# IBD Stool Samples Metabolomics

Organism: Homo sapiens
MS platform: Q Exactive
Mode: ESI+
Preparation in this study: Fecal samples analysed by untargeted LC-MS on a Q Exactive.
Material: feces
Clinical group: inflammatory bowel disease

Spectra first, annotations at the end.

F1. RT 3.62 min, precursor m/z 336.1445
56.8974 3
57.0340 4
91.8897 5
93.0699 6 C7H9+
108.0446 5 C6H6NO+
108.0809 4
111.1401 4
123.1171 5 C9H15+
124.0760 7 C7H10NO+
129.0549 5 C6H9O3+
135.1561 4
138.0918 67 C8H12NO+
139.0952 6
164.0708 100 C9H10NO2+
165.0744 13
168.8238 4
180.9242 5
208.0973 92 C11H14NO3+
209.1004 9
276.1233 11 C15H18NO4+
F2. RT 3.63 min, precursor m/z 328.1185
73.0288 2
93.0700 2
107.0493 100 C7H7O+
108.0446 5 C6H6NO+
108.0526 9
123.0444 5 C7H7O2+
127.1007 2
133.0652 4
136.0398 97 C7H6NO2+
137.0432 7
147.0808 9 C10H11O+
148.0736 24
149.0601 2
154.0503 5 C7H8NO3+
175.0758 10 C11H11O2+
191.0345 10 C10H7O4+
202.0843 7
204.1001 8
212.0709 2
246.8616 3
257.1611 2
311.0918 10 C18H15O5+
F3. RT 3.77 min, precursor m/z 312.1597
58.0657 9 C3H8N+
67.0546 2
81.0701 2
91.8901 2
100.0759 5 C5H10NO+
107.0493 100 C7H7O+
108.0527 9
109.0450 1
123.0805 1
133.1015 2
147.0443 7 C9H7O2+
147.0805 2
148.0479 2
164.1073 10 C10H14NO+
165.1107 2
189.0914 3
195.0656 3
206.1181 23 C12H16NO2+
207.1217 2
275.2010 3
293.2109 4
312.1597 61 C19H22NO3+ (precursor)
F4. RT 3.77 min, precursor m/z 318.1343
91.0543 5 C7H7+
95.0857 2
97.0649 3
115.0544 3
143.0497 5 C10H7O+
171.0446 7 C11H7O2+
173.0602 4
192.1027 3
194.1185 6 C11H16NO2+
201.0553 100 C12H9O3+
202.0585 20
228.2329 3
229.1339 10
230.1372 4
257.1285 6
270.2873 2
271.1449 5
289.1552 8
290.1584 3
299.1393 3
300.1432 3
301.1559 3
F5. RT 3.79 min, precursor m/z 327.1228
53.9212 5
55.9062 5
81.0701 5 C6H9+
83.0357 5
91.8830 5
119.0859 5 C9H11+
121.0650 6 C8H9O+
123.0444 100 C7H7O2+
124.0478 16
128.0747 5
132.9872 6
136.0399 18
137.0604 11 C8H9O2+
149.0601 10 C9H9O2+
163.0755 33 C10H11O2+
165.0550 16 C9H9O3+
168.1020 17
203.7666 7
291.1220 6
F6. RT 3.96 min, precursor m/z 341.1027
80.9481 3
90.9767 7
95.0857 3
100.9512 3
109.1014 4
123.0443 4 C7H7O2+
137.0240 3
137.0601 11 C8H9O2+
145.0289 6 C9H5O2+
147.0445 19 C9H7O2+
161.0598 6 C10H9O2+
163.0391 100 C9H7O3+
164.0426 14
203.9505 3
205.0497 5 C11H9O4+
231.0653 5 C13H11O4+
239.0707 3
245.0016 3
257.0812 36 C15H13O4+
258.0844 6
262.2467 3
341.1020 15 C19H17O6+ (precursor)
F7. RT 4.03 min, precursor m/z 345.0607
80.9480 2
86.0966 1
89.0599 1
107.0494 2 C7H7O+
109.1015 1
112.0761 1
123.0444 1
137.0237 1
178.1231 1
220.1699 1
256.0364 1
273.0391 1
302.0421 1
302.1754 5
329.0312 1
330.0373 39 C16H10O8+•
331.0405 7
345.0608 100 C17H13O8+ (precursor)
F8. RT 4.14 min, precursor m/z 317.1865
55.0428 2
81.0701 3 C6H9+
91.8885 6
125.0597 3 C7H9O2+
149.1327 4 C11H17+
162.0914 5 C10H12NO+
180.1023 13 C10H14NO2+
194.1182 8 C11H16NO2+
194.9870 4
228.1276 4
244.1569 6
257.1651 72 C16H21N2O+
258.1687 11
259.9725 3
281.1654 3 C18H21N2O+
288.1472 5
317.1863 100 C18H25N2O3+ (precursor)
F9. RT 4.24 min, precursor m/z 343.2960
69.0702 2
77.9974 2
80.9481 6
81.0698 2
86.0966 3
89.0598 4
89.9758 2
90.9768 3
91.8897 4
109.0651 5 C7H9O+
112.0759 3
125.0602 3
129.0704 2
133.0867 3
230.0276 5
240.2324 100 C15H30NO+
241.2361 19
258.0221 23
259.0255 3
291.1966 5
303.3406 3
308.7014 3
F10. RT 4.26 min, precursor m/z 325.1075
79.9997 3
82.9451 4
108.0088 3
111.0450 3
119.0856 4 C9H11+
121.0651 6 C8H9O+
123.0448 4 C7H7O2+
131.0495 12 C9H7O+
137.0603 4
145.0291 6 C9H5O2+
147.0444 100 C9H7O2+
148.0478 12
163.0392 75 C9H7O3+
164.0430 5
189.0550 4
195.0804 4
223.0753 11 C15H11O2+
231.0654 4
241.0862 83 C15H13O3+
242.0897 18
316.2276 3
325.1079 22 C19H17O5+ (precursor)
F11. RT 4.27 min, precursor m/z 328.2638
107.0732 1
132.0812 2 C9H10N+
146.0969 1 C10H12N+
158.0966 1 C11H12N+
159.1046 1
172.1124 1 C12H14N+
176.1074 3 C11H14NO+
188.1073 1 C12H14NO+
190.1231 5 C12H16NO+
200.1441 2 C14H18N+
202.1232 1 C13H16NO+
214.1592 1 C15H20N+
216.1385 1 C14H18NO+
216.1750 1 C15H22N+
228.1748 1 C16H22N+
242.1908 1 C17H24N+
244.1698 12 C16H22NO+
245.1732 2
258.1859 1 C17H24NO+
328.2638 100 C22H34NO+ (precursor)
F12. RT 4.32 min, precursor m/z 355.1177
90.9767 69
123.0443 11 C7H7O2+
136.0522 8
137.0600 11 C8H9O2+
145.0288 20 C9H5O2+
147.0445 11 C9H7O2+
151.0754 8 C9H11O2+
161.0598 20 C10H9O2+
163.0390 100 C9H7O3+
164.0423 9
175.0758 12 C11H11O2+
177.0550 88 C10H9O3+
178.0583 11
199.8181 7
213.0555 7 C13H9O3+
220.9345 36
239.0707 14 C15H11O3+
245.0806 10 C14H13O4+
271.0965 63 C16H15O4+
272.0999 14
288.9214 15
355.1172 19 C20H19O6+ (precursor)

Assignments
F1 (336.1445): Ion formula C17H22NO6+; adduct and structure open.
F2 (328.1185): Ion formula probably C18H18NO5+. Likely class: Benzene and substituted derivatives.
F3 (312.1597): Ion formula C19H22NO3+; adduct and structure open. (p = 0.98)
F4 (318.1343): Ion formula C17H20NO5+; adduct and structure open. (p = 0.97)
F5 (327.1228): Ion formula C19H19O5+; adduct and structure open. (p = 1.00)
F6 (341.1027): C19H17O6+; most likely C19H16O6 as [M+H]+. No structure assigned. (p = 0.95).
Structure candidates for C19H16O6 [M+H]+, most likely first: tetrahydroxycurcumin, O=C(C=Cc1ccc(O)c(O)c1)CC(=O)C=Cc1ccc(O)c(O)c1, p=0.49; O=C(C=Cc1cc(O)ccc1O)CC(=O)C=Cc1cccc(O)c1O, p=0.05; O=C(C=Cc1ccc(O)c(O)c1)CC(=O)C=Cc1cc(O)ccc1O, p=0.04; other, p=0.42
F7 (345.0607): C17H13O8+; most likely C17H12O8 as [M+H]+. No structure assigned. Likely class: Flavonoids. (p = 0.94)
F8 (317.1865): C18H25N2O3+; most likely C18H24N2O3 as [M+H]+. No structure assigned. Likely class: Tetrapyrroles and derivatives. (p = 0.97)
F9 (343.2960): Ion formula C19H39N2O3+; adduct and structure open. Likely class: Carboxylic acids and derivatives.
F10 (325.1075): Ion formula C19H17O5+; adduct and structure open. Likely class: Diarylheptanoids. (p = 1.00)
F11 (328.2638): Ion formula C22H34NO+; adduct and structure open. (p = 0.99)
F12 (355.1177): C20H19O6+; most likely C20H18O6 as [M+H]+. No structure assigned. (p = 0.98).
Structure candidates for C20H18O6 [M+H]+, most likely first: COc1cc(C=CC(=O)CC(=O)C=Cc2ccc(O)c(O)c2)ccc1O, p=0.45; COc1cc(C=CC(=O)CC(=O)C=Cc2c(O)cccc2O)ccc1O, p=0.05; other, p=0.50
